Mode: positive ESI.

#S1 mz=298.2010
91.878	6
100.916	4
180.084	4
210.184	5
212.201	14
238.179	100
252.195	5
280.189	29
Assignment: Ion C16H28NO4+, likely [M+H]+ of C16H27NO4; structure open. RT = 61.5 min.
Peak assignments: 280.189 C16H26NO3+ | 252.195 C15H26NO2+ | 238.179 C14H24NO2+ | 212.201 C13H26NO+ | 210.184 C13H24NO+

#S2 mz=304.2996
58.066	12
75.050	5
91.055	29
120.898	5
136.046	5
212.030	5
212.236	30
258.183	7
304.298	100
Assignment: [M]+ of C21H38N: Benzododecinium, CCCCCCCCCCCC[N+](C)(C)Cc1ccccc1, or an isomer much like it. RT = 62.7 min.
Chance of each structure for C21H38N [M]+: 46% Benzododecinium, CCCCCCCCCCCC[N+](C)(C)Cc1ccccc1 | 54% other
Peak assignments: 304.298 C21H38N+ precursor | 212.236 C14H30N+ | 91.055 C7H7+ | 58.066 C3H8N+

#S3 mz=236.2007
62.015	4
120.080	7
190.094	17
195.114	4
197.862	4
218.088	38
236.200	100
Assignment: Not annotated. RT = 64.0 min

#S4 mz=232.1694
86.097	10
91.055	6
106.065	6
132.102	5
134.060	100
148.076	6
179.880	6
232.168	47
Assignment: Ion C15H22NO+, likely [M+H]+ of C15H21NO; structure open. RT = 62.4 min.
Peak assignments: 232.168 C15H22NO+ precursor | 148.076 C9H10NO+ | 134.060 C8H8NO+ | 106.065 C7H8N+ | 91.055 C7H7+ | 86.097 C5H12N+

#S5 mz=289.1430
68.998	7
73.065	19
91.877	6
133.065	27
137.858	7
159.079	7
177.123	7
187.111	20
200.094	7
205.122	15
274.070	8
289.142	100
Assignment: Ion formula C17H21O4+; adduct and structure open. RT = 60.1 min.
Peak assignments: 289.142 C17H21O4+ precursor | 205.122 C13H17O2+ | 187.111 C13H15O+ | 159.079 C11H11O+ | 133.065 C9H9O+ | 73.065 C4H9O+ | 68.998 C3HO2+

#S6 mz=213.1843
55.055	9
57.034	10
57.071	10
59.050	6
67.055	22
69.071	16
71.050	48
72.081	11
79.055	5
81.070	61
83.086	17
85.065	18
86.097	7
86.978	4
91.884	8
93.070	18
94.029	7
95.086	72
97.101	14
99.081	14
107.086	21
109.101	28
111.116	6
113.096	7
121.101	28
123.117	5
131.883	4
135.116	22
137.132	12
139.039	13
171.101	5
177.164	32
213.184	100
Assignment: Ion C13H25O2+, likely [M+H]+ of C13H24O2; structure open. RT = 59.5 min.
Peak assignments: 213.184 C13H25O2+ precursor | 177.164 C13H21+ | 137.132 C10H17+ | 135.116 C10H15+ | 123.117 C9H15+ | 113.096 C7H13O+ | 111.116 C8H15+ | 109.101 C8H13+ | 107.086 C8H11+ | 99.081 C6H11O+ | 97.101 C7H13+ | 95.086 C7H11+ | 93.070 C7H9+ | 85.065 C5H9O+ | 83.086 C6H11+ | 81.070 C6H9+ | 79.055 C6H7+ | 71.050 C4H7O+ | 69.071 C5H9+ | 67.055 C5H7+ | 59.050 C3H7O+ | 57.071 C4H9+ | 57.034 C3H5O+ | 55.055 C4H7+

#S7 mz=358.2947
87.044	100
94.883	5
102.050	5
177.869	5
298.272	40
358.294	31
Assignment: Ion formula C20H40NO4+; adduct and structure open. RT = 58.5 min.
Peak assignments: 358.294 C20H40NO4+ precursor | 298.272 C18H36NO2+ | 87.044 C4H7O2+

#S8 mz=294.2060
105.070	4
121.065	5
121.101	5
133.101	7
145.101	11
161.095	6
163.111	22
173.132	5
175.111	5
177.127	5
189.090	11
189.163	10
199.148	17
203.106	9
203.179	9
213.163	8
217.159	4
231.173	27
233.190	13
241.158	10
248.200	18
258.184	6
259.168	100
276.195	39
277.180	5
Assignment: Ion formula C17H28NO3+; adduct and structure open. RT = 57.1 min.
Peak assignments: 277.180 C17H25O3+ | 276.195 C17H26NO2+ | 259.168 C17H23O2+ | 258.184 C17H24NO+ | 248.200 C16H26NO+ | 241.158 C17H21O+ | 233.190 C16H25O+ | 231.173 C16H23O+ | 217.159 C15H21O+ | 213.163 C16H21+ | 203.179 C15H23+ | 199.148 C15H19+ | 189.163 C14H21+ | 177.127 C12H17O+ | 175.111 C12H15O+ | 173.132 C13H17+ | 163.111 C11H15O+ | 161.095 C11H13O+ | 145.101 C11H13+ | 133.101 C10H13+ | 121.101 C9H13+ | 121.065 C8H9O+ | 105.070 C8H9+

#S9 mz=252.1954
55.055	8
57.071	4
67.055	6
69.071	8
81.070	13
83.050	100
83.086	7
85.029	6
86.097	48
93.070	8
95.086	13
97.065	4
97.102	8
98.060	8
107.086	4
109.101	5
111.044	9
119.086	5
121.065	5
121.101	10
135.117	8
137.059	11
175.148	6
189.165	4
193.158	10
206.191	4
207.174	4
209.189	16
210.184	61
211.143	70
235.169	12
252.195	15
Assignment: Ion formula C15H26NO2+; adduct and structure open. RT = 58.8 min.
Peak assignments: 252.195 C15H26NO2+ precursor | 235.169 C15H23O2+ | 210.184 C13H24NO+ | 209.189 C14H25O+ | 207.174 C14H23O+ | 206.191 C14H24N+ | 193.158 C13H21O+ | 175.148 C13H19+ | 137.059 C8H9O2+ | 135.117 C10H15+ | 121.101 C9H13+ | 121.065 C8H9O+ | 119.086 C9H11+ | 111.044 C6H7O2+ | 109.101 C8H13+ | 107.086 C8H11+ | 98.060 C5H8NO+ | 97.102 C7H13+ | 97.065 C6H9O+ | 95.086 C7H11+ | 93.070 C7H9+ | 86.097 C5H12N+ | 85.029 C4H5O2+ | 83.086 C6H11+ | 83.050 C5H7O+ | 81.070 C6H9+ | 69.071 C5H9+ | 57.071 C4H9+

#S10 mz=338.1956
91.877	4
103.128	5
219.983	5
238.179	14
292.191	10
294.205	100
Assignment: Ion formula C18H28NO5+; adduct and structure open. RT = 61.0 min.
Peak assignments: 294.205 C17H28NO3+ | 292.191 C17H26NO3+ | 238.179 C14H24NO2+

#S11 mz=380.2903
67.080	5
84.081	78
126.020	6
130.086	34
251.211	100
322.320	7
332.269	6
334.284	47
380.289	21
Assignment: Ion C21H38N3O3+, likely [M+H]+ of C21H37N3O3; structure open. RT = 62.0 min.
Chance of each structure for C21H37N3O3 [M+H]+: 15% NC(CCCCNC(=O)CCCCCCCCCCn1cccc1)C(=O)O (in silico) | 4% CC1(C)NC2CCC(C2)C(=O)C2(NCCCCC(N)C(=O)O)CCCC1C2 | 4% His-C15:0, CCCCCCCCCCCCCCC(=O)NC(Cc1ncc[nH]1)C(=O)O | 3% NCCCCC(NC(=O)CCCCCCCCCCn1cccc1)C(=O)O (in silico) | 74% other
Peak assignments: 380.289 C21H38N3O3+ precursor | 334.284 C20H36N3O+ | 332.269 C20H34N3O+ | 251.211 C15H27N2O+ | 130.086 C6H12NO2+ | 84.081 C5H10N+

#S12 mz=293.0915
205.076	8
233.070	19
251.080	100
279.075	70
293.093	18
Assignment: Ion C17H13N2O3+, likely [M+H]+ of C17H12N2O3; structure open. RT = 57.9 min.
Chance of each structure for C17H12N2O3 [M+H]+: 38% methyl 1-(furan-3-yl)-9H-pyrido[3,4-b]indole-3-carboxylate, COC(=O)c1cc2c([nH]c3ccccc32)c(-c2ccoc2)n1 | 21% methyl 1-(furan-2-yl)-9H-pyrido[3,4-b]indole-3-carboxylate, COC(=O)c1cc2c([nH]c3ccccc32)c(-c2ccco2)n1 | 41% other
Peak assignments: 293.093 C17H13N2O3+ precursor | 279.075 C16H11N2O3+ | 251.080 C15H11N2O2+ | 233.070 C15H9N2O+ | 205.076 C14H9N2+

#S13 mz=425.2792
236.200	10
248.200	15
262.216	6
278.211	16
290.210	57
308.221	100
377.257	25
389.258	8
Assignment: Ion C26H37N2O3+, likely [M+H]+ of C26H36N2O3; structure open. RT = 58.7 min.
Peak assignments: 389.258 C26H33N2O+ | 377.257 C25H33N2O+ | 308.221 C18H30NO3+ | 290.210 C18H28NO2+ | 278.211 C17H28NO2+ | 262.216 C17H28NO+ | 248.200 C16H26NO+ | 236.200 C15H26NO+

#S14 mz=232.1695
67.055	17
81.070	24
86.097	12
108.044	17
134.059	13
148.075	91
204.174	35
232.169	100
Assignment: Ion formula C15H22NO+; adduct and structure open. RT = 57.8 min.
Peak assignments: 232.169 C15H22NO+ precursor | 204.174 C14H22N+ | 148.075 C9H10NO+ | 134.059 C8H8NO+ | 108.044 C6H6NO+ | 86.097 C5H12N+ | 81.070 C6H9+ | 67.055 C5H7+

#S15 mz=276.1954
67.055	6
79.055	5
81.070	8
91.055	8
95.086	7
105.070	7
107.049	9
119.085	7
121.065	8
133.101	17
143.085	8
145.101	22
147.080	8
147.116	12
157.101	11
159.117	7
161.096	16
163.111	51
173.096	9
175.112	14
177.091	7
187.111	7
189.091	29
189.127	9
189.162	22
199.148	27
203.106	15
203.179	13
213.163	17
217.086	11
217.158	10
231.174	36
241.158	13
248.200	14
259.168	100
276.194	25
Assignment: Ion formula probably C17H26NO2+. RT = 57.1 min.
Peak assignments: 276.194 C17H26NO2+ precursor | 259.168 C17H23O2+ | 248.200 C16H26NO+ | 241.158 C17H21O+ | 231.174 C16H23O+ | 217.158 C15H21O+ | 213.163 C16H21+ | 203.179 C15H23+ | 203.106 C13H15O2+ | 199.148 C15H19+ | 189.162 C14H21+ | 189.127 C13H17O+ | 189.091 C12H13O2+ | 187.111 C13H15O+ | 177.091 C11H13O2+ | 175.112 C12H15O+ | 173.096 C12H13O+ | 163.111 C11H15O+ | 161.096 C11H13O+ | 159.117 C12H15+ | 157.101 C12H13+ | 147.116 C11H15+ | 147.080 C10H11O+ | 145.101 C11H13+ | 143.085 C11H11+ | 133.101 C10H13+ | 121.065 C8H9O+ | 119.085 C9H11+ | 107.049 C7H7O+ | 105.070 C8H9+ | 95.086 C7H11+ | 91.055 C7H7+ | 81.070 C6H9+ | 79.055 C6H7+ | 67.055 C5H7+

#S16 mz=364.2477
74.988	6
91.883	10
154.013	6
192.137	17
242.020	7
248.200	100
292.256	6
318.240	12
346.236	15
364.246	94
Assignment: Ion C21H34NO4+, likely [M+H]+ of C21H33NO4; structure open. RT = 62.0 min.
Peak assignments: 364.246 C21H34NO4+ precursor | 346.236 C21H32NO3+ | 318.240 C20H32NO2+ | 248.200 C16H26NO+ | 192.137 C12H18NO+ | 154.013 C6H4NO4+

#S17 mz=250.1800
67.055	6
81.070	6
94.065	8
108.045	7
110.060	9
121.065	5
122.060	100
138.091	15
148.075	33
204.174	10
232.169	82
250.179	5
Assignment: Ion C15H24NO2+, likely [M+H]+ of C15H23NO2; structure open. RT = 57.7 min.
Peak assignments: 250.179 C15H24NO2+ precursor | 232.169 C15H22NO+ | 204.174 C14H22N+ | 148.075 C9H10NO+ | 138.091 C8H12NO+ | 122.060 C7H8NO+ | 121.065 C8H9O+ | 110.060 C6H8NO+ | 108.045 C6H6NO+ | 94.065 C6H8N+ | 81.070 C6H9+ | 67.055 C5H7+

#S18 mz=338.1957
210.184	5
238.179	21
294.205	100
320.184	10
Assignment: Ion formula C18H28NO5+; adduct and structure open. RT = 60.0 min.
Peak assignments: 320.184 C18H26NO4+ | 294.205 C17H28NO3+ | 238.179 C14H24NO2+ | 210.184 C13H24NO+

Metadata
Species: Streptomyces coelicolor
Mass spectrometer: Diones UltiMate 3000
Preparation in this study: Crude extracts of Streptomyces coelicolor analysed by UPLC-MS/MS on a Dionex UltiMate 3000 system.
Data set: Streptomyces data August 2019
Tags: Streptomyces
